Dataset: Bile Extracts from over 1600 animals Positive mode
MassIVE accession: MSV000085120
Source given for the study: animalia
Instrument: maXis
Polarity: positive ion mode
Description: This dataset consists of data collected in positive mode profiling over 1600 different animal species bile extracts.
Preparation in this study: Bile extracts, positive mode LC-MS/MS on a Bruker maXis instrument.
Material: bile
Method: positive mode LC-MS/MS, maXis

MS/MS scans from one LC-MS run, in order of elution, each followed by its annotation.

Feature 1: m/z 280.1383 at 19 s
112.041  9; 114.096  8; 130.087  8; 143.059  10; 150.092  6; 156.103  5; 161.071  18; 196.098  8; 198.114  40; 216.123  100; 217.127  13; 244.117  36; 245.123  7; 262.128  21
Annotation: C11H22NO7+; most likely C11H21NO7 as [M+H]+. No structure assigned. Class: Carboxylic acids and derivatives. (p = 0.97).
Chance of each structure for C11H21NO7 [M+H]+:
- CC(C)C(NCC(=O)C(O)C(O)C(O)CO)C(=O)O (0.22)
- N-(1-Deoxy-1-fructosyl)valine, CC(C)C(NCC1(O)OC(CO)C(O)C1O)C(=O)O (0.20)
- N-(1-deoxy-fructopyranos-1-yl)-valine betaine, CC(C)C(NCC1(O)OCC(O)C(O)C1O)C(=O)O (0.19)
- CC(C)C(NC(C=O)C(O)C(O)C(O)CO)C(=O)O (0.08)
- not listed (0.31)

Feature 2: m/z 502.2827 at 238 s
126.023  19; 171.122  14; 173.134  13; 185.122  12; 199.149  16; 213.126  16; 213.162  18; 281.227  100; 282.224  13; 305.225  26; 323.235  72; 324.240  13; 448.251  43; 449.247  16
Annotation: Level 3: C25H43NO7S | [M+H]+ | C(CS(=O)(=O)O)NC(=O)CC(C)C1CCC2C3C(O)CC4CC(O)CCC4(C)C3CC(O)C12C or isomer

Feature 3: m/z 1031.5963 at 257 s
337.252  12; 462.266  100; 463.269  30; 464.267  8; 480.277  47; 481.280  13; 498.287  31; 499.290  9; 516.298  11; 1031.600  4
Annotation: Ion formula C52H91N2O14S2+; adduct and structure open. Class: Steroids and steroid derivatives. (p = 1.00).
Chance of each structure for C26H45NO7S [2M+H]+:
- Taurocholic acid, CC(CCC(=O)NCCS(=O)(=O)O)C1CCC2C3C(O)CC4CC(O)CCC4(C)C3CC(O)C12C (0.30)
- CC1CC(O)CC2CC(O)C3C(CC(O)C4(C)C(C(C)CCC(=O)NCCS(=O)(=O)O)CCC34)C12 (0.03)
- not listed (0.67)

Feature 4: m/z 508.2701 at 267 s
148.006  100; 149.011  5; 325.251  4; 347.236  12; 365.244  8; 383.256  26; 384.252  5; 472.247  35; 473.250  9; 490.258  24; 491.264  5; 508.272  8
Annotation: C25H43NNaO6S+; most likely C25H43NO6S as [M+Na]+. No structure assigned. Class: Steroids and steroid derivatives. (p = 0.95).
Chance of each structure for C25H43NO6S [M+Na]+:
- CC(CC(=O)NCCS(=O)(=O)O)C1CCC2C3CCC4CC(O)CCC4(C)C3CC(O)C12C (in silico) (0.08)
- CC(CC(=O)NCCS(=O)(=O)O)C1CCC2C1C(C)CC1C2C(O)CC2CC(O)CCC21C (0.03)
- not listed (0.89)

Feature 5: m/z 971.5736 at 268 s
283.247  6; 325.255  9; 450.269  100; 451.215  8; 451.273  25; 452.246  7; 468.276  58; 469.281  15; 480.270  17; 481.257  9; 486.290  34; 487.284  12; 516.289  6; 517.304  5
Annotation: Ion formula C50H87N2O12S2+; adduct and structure open. Class: Steroids and steroid derivatives. (p = 0.91)

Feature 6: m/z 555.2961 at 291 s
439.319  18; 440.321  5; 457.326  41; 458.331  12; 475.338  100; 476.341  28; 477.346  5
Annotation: C27H48NaO8S+; most likely C27H48O8S as [M+Na]+. No structure assigned. (p = 0.99)

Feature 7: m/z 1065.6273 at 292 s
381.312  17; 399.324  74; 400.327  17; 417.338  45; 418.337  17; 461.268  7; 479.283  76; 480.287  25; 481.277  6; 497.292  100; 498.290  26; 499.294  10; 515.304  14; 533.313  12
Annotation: Ion formula C54H97O16S2+; adduct and structure open. Class: Steroids and steroid derivatives. (p = 1.00).
Chance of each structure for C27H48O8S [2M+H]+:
- 5b-Cyprinol sulfate, CC(CCCC(CO)COS(=O)(=O)O)C1CCC2C3C(O)CC4CC(O)CCC4(C)C3CC(O)C12C (0.24)
- CC(CCCC(CO)COS(=O)(=O)O)C1CCC2C3C(O)CC4CC(O)CCC4(C)C3C(O)CC12C (0.07)
- CC(CCCC(C)(O)COS(=O)(=O)O)C1CCC2C3C(O)CC4CC(O)CCC4(C)C3CC(O)C12C (0.03)
- not listed (0.66)

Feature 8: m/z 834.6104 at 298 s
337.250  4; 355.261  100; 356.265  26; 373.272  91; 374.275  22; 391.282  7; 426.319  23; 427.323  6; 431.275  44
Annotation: Ion formula C48H84NO10+; adduct and structure open. Class: Steroids and steroid derivatives. (p = 0.97)

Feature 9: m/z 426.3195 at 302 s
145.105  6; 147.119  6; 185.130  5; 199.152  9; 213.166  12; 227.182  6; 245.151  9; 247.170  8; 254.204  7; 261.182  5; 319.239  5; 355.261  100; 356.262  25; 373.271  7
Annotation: Ion formula C24H44NO5+; adduct and structure open. Class: Steroids and steroid derivatives. (p = 1.00)

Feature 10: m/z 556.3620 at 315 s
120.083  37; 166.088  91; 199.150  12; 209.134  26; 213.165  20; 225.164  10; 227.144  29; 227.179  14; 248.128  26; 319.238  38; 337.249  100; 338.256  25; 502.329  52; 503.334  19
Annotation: Putatively Phe-CA (C33H49NO6, [M+H]+): CC(CCC(=O)NC(Cc1ccccc1)C(=O)O)C1CCC2C3C(O)CC4CC(O)CCC4(C)C3CC(O)C12C A positional isomer or stereoisomer could give the same spectrum.

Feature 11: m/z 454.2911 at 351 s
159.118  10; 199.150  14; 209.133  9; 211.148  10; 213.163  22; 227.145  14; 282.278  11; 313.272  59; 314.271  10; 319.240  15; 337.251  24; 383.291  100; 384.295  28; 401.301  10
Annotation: [M+H]+ of LPE 16:0, C21H44NO7P (rule-based lipid annotation).

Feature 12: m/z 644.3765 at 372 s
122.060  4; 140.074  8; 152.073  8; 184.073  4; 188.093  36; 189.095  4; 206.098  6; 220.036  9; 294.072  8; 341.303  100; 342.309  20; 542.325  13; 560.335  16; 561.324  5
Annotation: C29H59NO12P+; most likely C29H58NO12P as [M+H]+. No structure assigned. Class: Glycerophospholipids. (p = 0.93).
Chance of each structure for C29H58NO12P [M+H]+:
- CCCCCCCCCCCCCCCCCC(=O)OCC(O)COP(=O)(O)OCCNCC1(O)OCC(O)C(O)C1O (0.32)
- CCCCCCCCCCCCCCCCCC(=O)OC(CO)COP(=O)(O)OCCNCC1(O)OCC(O)C(O)C1O (0.17)
- not listed (0.51)

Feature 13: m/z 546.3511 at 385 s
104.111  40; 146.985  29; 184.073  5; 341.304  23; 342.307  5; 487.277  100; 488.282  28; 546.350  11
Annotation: [M+Na]+ of LPC 18:0, C26H54NO7P; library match, given at the level the spectrum supports. (lysophosphatidylcholine)

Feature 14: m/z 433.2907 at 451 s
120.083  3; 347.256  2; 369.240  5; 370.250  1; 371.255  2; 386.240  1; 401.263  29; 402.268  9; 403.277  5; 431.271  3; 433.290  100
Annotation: Ion formula C24H42NaO5+; adduct and structure open. May be an in-source fragment. (p = 0.94)
